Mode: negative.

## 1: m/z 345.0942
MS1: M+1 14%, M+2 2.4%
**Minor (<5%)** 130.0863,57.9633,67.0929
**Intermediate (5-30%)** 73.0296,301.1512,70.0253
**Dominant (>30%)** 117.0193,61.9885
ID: Ion formula probably C13H17N2O9-. Another ion of the same compound would help confirm this. It comes off at 1.5 min. CE 30.

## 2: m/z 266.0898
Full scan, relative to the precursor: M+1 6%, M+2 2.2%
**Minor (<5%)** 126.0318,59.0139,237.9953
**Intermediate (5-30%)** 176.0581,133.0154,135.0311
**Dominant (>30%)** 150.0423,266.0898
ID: The ion is C10H12N5O4-. Likely class: Purine nucleosides. It comes off at 1.5 min. CE 30.

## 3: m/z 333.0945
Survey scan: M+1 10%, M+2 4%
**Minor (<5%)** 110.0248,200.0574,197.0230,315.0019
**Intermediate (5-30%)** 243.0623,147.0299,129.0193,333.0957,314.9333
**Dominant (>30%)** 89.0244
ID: Ion formula probably C12H17N2O9-. It comes off at 1.3 min. CE 30.

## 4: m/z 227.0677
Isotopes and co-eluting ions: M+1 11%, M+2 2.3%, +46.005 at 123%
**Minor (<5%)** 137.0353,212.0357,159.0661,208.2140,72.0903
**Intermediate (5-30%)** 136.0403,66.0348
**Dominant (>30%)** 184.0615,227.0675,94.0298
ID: [M-H]-, C9H12N2O5, O=c1nc(O)ccn1C1CC(O)C(CO)O1, deoxyuridine [level 2]. It comes off at 1.4 min. CE 30.

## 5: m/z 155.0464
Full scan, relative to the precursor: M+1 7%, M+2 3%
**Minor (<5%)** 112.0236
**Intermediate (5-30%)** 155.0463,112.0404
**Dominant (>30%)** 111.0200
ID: C6H7N2O3-; most likely C6H8N2O3 as [M-H]-. No structure assigned. It comes off at 1.3 min. CE 30.

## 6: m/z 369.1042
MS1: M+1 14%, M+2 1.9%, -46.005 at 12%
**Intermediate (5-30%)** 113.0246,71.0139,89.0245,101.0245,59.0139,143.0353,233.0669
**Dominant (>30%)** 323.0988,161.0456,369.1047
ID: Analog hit: Trehalose | OCC1OC(OC2OC(CO)C(O)C(O)C2O)C(O)C(O)C1O | [M+HCOO]- | delta -18.0106 | -H2O. Ion formula C13H21O12-. The scaffold is a hypothesis. It comes off at 1.3 min. CE 30.

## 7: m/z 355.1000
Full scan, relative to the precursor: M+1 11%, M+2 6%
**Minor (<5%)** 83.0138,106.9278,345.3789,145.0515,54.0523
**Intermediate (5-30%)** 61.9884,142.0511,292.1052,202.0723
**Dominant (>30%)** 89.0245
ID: Level 4: C11H19N2O11-. It comes off at 1.4 min. CE 30.

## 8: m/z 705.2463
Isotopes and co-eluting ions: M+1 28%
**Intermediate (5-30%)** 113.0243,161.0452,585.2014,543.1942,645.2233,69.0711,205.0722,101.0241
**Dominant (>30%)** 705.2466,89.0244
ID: The ion is C27H45O21-. It comes off at 1.3 min. CE 30.

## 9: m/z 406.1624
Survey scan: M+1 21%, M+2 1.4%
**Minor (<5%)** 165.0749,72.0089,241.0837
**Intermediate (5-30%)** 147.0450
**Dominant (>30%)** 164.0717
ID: Level 4: C19H25N3O7 | [M-H]-. It comes off at 2.6 min. CE 30.

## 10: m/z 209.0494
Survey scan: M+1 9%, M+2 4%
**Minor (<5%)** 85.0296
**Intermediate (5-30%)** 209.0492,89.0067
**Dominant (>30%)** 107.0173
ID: The ion is C7H13O5S-. It comes off at 1.6 min. CE 30.

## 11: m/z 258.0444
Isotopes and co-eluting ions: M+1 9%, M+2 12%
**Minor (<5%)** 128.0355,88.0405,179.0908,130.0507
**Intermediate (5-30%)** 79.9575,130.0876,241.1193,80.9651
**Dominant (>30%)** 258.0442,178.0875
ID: C10H12NO5S-; most likely C10H13NO5S as [M-H]-. No structure assigned. It comes off at 1.6 min. CE 30.
Ranked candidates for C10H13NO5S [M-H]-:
- 0.14 [4-(2-acetamidoethyl)phenyl] hydrogen sulfate, CC(=O)NCCc1ccc(OS(=O)(=O)O)cc1
- 0.86 none of these

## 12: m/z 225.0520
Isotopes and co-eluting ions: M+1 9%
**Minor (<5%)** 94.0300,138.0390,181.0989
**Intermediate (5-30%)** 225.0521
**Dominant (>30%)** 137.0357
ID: C9H9N2O5-; most likely C9H10N2O5 as [M-H]-. No structure assigned. It comes off at 1.3 min. CE 30.

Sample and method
MS platform: Thermo Scientific Q Exactive Plus
Repository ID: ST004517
